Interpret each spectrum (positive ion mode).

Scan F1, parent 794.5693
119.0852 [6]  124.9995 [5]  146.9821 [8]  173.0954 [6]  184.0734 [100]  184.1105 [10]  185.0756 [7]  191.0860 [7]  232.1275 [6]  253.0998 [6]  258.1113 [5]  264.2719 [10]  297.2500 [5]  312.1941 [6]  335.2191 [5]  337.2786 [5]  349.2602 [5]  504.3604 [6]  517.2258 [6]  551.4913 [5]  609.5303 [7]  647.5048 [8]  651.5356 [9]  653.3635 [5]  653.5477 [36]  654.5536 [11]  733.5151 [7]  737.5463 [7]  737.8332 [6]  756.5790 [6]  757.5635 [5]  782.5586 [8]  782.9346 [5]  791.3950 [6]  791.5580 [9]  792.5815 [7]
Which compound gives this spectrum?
Composition C45H81NO8P+; not identified further. Likely class: Glycerophospholipids. Elutes at 9.3 min.
Fragment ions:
- m/z 119.0852 C9H11+
- m/z 124.9995 C2H6O4P+
- m/z 173.0954 C12H13O+
- m/z 184.1105 C6H19NO3P+
- m/z 191.0860 C15H11+
- m/z 253.0998 C13H18O3P+
- m/z 258.1113 C8H21NO6P+
- m/z 312.1941 C13H31NO5P+
- m/z 504.3604 C30H51NO3P+
- m/z 733.5151 C43H74O7P+ (C2H7NO lost)
- m/z 737.5463 C43H78O7P+ (C2H3NO lost)

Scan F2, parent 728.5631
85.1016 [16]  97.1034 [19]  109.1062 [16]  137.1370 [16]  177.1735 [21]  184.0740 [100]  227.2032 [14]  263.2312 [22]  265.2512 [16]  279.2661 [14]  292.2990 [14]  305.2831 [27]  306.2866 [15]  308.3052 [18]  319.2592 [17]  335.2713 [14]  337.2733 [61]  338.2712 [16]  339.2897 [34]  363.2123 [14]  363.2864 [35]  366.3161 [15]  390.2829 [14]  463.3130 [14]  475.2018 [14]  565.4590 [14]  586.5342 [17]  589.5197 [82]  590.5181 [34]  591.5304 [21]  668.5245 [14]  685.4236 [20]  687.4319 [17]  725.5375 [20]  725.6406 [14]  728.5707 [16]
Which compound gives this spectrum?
Formula only (level 4): ion C41H79NO7P+; adduct uncertain. Elutes at 11.3 min.
Fragment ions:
- m/z 85.1016 C6H13+
- m/z 292.2990 C20H38N+
- m/z 305.2831 C21H37O+
- m/z 335.2713 C18H40O3P+
- m/z 337.2733 C21H37O3+
- m/z 338.2712 C20H36NO3+
- m/z 339.2897 C21H39O3+
- m/z 366.3161 C26H40N+
- m/z 565.4590 C31H66O6P+ (C10H13NO lost)
- m/z 586.5342 C35H73NO3P+ (C6H6O4 lost)
- m/z 589.5197 C38H69O4+ (C3H10NO3P lost)
- m/z 590.5181 C37H68NO4+ (C4H11O3P lost)

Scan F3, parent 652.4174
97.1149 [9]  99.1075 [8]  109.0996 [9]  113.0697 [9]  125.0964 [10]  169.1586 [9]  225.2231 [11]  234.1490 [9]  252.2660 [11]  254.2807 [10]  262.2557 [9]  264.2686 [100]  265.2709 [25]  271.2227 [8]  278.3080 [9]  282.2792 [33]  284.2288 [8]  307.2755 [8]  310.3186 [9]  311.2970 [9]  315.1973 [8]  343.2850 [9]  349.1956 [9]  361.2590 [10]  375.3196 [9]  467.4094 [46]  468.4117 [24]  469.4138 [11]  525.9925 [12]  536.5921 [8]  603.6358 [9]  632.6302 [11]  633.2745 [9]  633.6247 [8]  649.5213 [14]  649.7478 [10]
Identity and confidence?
[M+H]+ of PS 26:0, C32H62NO10P (rule-based lipid annotation). Sum composition; the individual chains are not resolved. Elutes at 9.7 min.
Fragment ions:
- m/z 125.0964 C8H13O+
- m/z 169.1586 C11H21O+
- m/z 234.1490 C14H20NO2+
- m/z 264.2686 C18H34N+
- m/z 282.2792 C18H36NO+
- m/z 315.1973 C20H27O3+
- m/z 343.2850 C20H39O4+
- m/z 349.1956 C27H25+
- m/z 361.2590 C19H37O6+
- m/z 467.4094 C29H55O4+ (C3H8NO6P lost)

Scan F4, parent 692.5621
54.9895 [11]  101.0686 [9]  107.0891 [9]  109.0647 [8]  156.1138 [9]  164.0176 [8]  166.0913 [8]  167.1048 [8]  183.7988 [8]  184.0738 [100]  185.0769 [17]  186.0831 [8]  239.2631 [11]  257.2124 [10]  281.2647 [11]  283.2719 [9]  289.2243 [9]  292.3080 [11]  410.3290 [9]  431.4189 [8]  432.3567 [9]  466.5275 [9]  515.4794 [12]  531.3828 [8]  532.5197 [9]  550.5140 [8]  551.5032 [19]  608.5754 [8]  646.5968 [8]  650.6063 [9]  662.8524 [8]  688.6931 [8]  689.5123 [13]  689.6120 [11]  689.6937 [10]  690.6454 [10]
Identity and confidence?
Formula only (level 4): ion C38H79NO7P+; adduct uncertain. Elutes at 12.8 min.
Fragment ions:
- m/z 109.0647 C7H9O+
- m/z 257.2124 C15H29O3+
- m/z 551.5032 C35H67O4+ (C3H12NO3P lost)

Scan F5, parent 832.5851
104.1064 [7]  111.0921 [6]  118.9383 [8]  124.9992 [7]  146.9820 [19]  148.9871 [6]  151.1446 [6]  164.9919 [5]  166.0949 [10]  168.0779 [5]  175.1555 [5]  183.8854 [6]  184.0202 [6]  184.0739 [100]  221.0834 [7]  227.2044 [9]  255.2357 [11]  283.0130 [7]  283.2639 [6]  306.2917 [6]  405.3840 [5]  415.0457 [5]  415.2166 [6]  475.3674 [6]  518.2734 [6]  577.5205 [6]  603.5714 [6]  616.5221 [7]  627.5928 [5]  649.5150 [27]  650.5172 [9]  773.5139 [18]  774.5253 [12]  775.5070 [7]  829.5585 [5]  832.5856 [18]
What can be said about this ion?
[M+H]+ of PC 40:7, C48H82NO8P. Elutes at 12.2 min.
Fragment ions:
- m/z 104.1064 C5H14NO+
- m/z 124.9992 C2H6O4P+
- m/z 168.0779 C5H15NO3P+
- m/z 283.2639 C18H35O2+
- m/z 577.5205 C37H69O4+
- m/z 603.5714 C40H75O3+
- m/z 773.5139 C45H74O8P+ (C3H9N lost)
- m/z 832.5856 C48H83NO8P+ precursor

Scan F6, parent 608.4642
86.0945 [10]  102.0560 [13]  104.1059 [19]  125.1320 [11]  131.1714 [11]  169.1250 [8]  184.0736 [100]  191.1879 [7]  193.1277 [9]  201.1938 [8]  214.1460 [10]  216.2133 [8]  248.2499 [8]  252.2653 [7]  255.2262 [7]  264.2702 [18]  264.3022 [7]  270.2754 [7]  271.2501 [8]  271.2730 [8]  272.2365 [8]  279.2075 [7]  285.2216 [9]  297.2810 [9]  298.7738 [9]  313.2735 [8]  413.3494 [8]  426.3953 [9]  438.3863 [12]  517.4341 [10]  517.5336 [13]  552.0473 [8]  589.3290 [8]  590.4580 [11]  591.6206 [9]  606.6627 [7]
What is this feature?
[M+H]+ of LPC 24:0, C32H66NO7P (rule-based lipid annotation). Elutes at 10.6 min.
Fragment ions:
- m/z 102.0560 C4H8NO2+
- m/z 125.1320 C9H17+
- m/z 264.2702 C18H34N+
- m/z 272.2365 C19H30N+
- m/z 279.2075 C14H32O3P+
- m/z 285.2216 C20H29O+
- m/z 313.2735 C19H37O3+
- m/z 426.3953 C26H52NO3+ (C6H15O4P lost)
- m/z 438.3863 C31H50O+•
- m/z 590.4580 C32H65NO6P+ (H2O lost)

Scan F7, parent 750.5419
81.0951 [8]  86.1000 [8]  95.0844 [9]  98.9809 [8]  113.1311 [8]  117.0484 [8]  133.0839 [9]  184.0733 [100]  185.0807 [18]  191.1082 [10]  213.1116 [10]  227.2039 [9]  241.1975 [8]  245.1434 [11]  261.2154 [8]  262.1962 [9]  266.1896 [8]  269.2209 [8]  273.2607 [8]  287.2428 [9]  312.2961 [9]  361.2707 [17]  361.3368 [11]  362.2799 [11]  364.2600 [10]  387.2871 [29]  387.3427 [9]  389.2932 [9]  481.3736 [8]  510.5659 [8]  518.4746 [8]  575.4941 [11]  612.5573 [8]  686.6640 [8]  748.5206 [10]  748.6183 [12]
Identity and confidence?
The ion is best explained as C43H77NO7P+. Elutes at 10.9 min.
Fragment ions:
- m/z 185.0807 C9H13O4+
- m/z 213.1116 C11H17O4+
- m/z 364.2600 C18H39NO4P+
- m/z 518.4746 C37H60N+

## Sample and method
Source: Homo sapiens sputum microbiota with fermented food microbes
MS platform: maXis
Study design: Co-cultures of cystic fibrosis sputum samples with fermented food samples were grown in the WinCF system. Designs include fermented foods alone, sputum alone, sputum with food, and fermented foods at varying pH.
Treatment: co-culture with fermented food FF13
Material: cystic fibrosis sputum
Study: CF Sputum vs. Food
